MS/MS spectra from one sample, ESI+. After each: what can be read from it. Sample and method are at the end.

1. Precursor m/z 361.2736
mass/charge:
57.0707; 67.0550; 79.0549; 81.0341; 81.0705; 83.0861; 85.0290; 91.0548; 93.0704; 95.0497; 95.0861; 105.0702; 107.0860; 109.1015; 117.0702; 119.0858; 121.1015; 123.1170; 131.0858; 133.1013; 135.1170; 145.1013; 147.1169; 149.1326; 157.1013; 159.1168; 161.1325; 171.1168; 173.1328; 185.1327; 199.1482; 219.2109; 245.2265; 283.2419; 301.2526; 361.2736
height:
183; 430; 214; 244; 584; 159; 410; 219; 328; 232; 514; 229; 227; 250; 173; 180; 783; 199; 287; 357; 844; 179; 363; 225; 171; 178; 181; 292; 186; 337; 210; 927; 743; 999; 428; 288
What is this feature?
Composition C23H37O3+; not identified further. (p = 1.00). RT 380 s.

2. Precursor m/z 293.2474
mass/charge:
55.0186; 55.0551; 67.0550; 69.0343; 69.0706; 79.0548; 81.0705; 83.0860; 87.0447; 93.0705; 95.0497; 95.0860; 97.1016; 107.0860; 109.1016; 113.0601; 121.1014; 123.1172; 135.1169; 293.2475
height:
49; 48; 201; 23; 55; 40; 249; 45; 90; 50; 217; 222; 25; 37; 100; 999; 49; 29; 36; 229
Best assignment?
Composition C19H33O2+; not identified further. (p = 1.00). RT 374 s.

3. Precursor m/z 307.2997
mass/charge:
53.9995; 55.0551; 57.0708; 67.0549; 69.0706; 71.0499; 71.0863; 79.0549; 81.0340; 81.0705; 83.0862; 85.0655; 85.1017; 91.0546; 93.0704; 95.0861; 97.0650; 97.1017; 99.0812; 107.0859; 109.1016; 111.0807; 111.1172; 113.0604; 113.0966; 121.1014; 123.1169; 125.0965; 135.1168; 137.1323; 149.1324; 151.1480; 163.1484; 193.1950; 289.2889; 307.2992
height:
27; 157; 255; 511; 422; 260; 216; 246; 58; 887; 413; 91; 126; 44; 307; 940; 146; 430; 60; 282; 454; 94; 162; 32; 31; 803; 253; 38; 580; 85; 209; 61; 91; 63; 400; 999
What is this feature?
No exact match. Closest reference: FA 18:1 ([M+H-H2O]+ 265.2526), shifted by +42.0470 (+C3H6). (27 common, 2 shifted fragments) That gives C21H39O+. Reads as C3H6 more (longer chain). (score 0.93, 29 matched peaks). RT 379 s.

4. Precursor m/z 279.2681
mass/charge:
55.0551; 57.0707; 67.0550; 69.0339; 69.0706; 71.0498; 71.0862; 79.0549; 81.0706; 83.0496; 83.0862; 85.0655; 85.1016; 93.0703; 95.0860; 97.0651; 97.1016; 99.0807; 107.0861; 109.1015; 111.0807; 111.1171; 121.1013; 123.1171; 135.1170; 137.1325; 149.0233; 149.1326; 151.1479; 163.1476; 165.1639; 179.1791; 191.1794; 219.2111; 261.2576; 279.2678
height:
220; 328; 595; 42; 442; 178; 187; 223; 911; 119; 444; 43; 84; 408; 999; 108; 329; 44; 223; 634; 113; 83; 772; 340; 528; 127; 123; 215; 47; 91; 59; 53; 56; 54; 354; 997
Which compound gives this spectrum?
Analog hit: FA 16:1 | [M+H-H2O]+ | delta +42.0470 | +C3H6. 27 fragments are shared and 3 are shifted. Ion formula C19H35O+. Likely change: C3H6 more (longer chain). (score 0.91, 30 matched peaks). RT 378 s.

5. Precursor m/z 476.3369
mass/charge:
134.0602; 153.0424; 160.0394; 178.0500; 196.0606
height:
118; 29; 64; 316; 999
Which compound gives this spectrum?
Level 4: C28H46NO5+. RT 378 s.

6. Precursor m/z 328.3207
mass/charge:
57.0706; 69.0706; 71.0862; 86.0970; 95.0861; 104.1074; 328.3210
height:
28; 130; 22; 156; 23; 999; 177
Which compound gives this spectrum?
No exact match. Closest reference: Pentadecanoyl Ethanolamide, CCCCCCCCCCCCCCC(=O)NCCO ([M+H]+ 286.2741), shifted by +42.0470 (+C3H6). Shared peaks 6, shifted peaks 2. Likely C20H41NO2, observed as [M+H]+. Reads as C3H6 more (longer chain). Treat the relationship as a lead only. RT 376 s.

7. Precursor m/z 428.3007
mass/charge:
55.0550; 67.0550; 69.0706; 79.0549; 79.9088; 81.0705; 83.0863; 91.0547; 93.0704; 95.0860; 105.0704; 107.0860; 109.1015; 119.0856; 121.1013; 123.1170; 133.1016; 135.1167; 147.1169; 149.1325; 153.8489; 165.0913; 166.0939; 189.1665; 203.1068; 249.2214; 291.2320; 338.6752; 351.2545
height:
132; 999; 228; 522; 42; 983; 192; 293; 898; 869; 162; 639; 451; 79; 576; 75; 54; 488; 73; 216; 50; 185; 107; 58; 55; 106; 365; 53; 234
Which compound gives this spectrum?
C23H42NO6+; most likely C23H38O6 as [M+NH4]+. No structure assigned. Class: Fatty Acyls. (p = 0.99). RT 373 s.

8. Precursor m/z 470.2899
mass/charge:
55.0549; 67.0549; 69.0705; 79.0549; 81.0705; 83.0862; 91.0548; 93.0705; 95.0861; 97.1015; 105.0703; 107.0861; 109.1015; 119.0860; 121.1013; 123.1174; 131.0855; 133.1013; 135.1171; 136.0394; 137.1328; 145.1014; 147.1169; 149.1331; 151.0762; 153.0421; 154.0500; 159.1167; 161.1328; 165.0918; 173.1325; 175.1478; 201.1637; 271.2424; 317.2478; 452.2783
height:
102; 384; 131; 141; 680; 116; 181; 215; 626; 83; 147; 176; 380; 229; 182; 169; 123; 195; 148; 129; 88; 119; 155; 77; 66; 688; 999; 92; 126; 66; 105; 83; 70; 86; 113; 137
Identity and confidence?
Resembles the [M+H]+ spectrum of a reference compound (CC(Nc1cc(C(=O)O)ccc1O)C1CCC2C3CCC4CC(O)CCC4(C)C3CCC12C, m/z 456.3108); the precursor differs by +O -H2. 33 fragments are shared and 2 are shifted. So [M+H]+ of C28H39NO5. The formula is firmer than the structure. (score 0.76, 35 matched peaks). RT 374 s.

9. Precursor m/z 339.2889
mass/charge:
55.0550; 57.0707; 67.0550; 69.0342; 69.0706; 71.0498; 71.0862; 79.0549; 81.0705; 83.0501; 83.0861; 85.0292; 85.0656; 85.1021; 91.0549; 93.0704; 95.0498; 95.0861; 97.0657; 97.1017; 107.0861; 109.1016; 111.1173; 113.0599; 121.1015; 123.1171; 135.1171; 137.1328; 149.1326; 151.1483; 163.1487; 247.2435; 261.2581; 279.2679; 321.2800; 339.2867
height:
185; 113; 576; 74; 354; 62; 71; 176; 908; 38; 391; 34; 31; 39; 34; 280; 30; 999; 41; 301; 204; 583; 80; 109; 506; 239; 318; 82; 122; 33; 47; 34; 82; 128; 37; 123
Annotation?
Composition C21H39O3+; not identified further. Class: Fatty Acyls. (p = 1.00). RT 379 s.

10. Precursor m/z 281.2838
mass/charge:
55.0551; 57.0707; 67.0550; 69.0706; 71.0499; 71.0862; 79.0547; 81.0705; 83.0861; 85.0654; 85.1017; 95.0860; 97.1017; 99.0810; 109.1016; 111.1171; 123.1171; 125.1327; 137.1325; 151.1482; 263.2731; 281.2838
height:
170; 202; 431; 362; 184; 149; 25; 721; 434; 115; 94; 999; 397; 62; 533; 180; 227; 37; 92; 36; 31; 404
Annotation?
Composition C19H37O+; not identified further. (p = 1.00). RT 371 s.

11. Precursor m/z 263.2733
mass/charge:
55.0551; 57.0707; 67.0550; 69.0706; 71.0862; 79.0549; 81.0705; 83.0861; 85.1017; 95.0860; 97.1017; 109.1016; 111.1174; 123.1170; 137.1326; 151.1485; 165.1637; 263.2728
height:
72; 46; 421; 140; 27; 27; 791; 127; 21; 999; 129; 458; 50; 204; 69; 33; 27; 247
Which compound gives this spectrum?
Composition C19H35+; not identified further. (p = 0.99). RT 372 s.

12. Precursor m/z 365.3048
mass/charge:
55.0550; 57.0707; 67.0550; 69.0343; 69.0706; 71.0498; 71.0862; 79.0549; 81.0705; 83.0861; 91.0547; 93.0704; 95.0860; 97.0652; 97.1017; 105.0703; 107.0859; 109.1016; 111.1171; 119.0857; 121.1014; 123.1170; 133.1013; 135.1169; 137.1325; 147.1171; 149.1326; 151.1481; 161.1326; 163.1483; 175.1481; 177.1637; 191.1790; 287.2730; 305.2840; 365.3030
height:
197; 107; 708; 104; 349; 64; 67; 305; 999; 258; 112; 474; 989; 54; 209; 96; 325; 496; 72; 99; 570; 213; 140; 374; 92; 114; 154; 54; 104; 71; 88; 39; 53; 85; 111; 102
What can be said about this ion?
Composition C23H41O3+; not identified further. (p = 1.00). RT 376 s.

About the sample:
Species: Homo sapiens
MS platform: Q Exactive
This injection: treatment: anti-inflammatory diet; clinical group: rheumatoid arthritis; method: C18 reverse phase, ESI positive, Q Exactive; extract: methanol-water (1:1); material: feces; time: visit T3
Study: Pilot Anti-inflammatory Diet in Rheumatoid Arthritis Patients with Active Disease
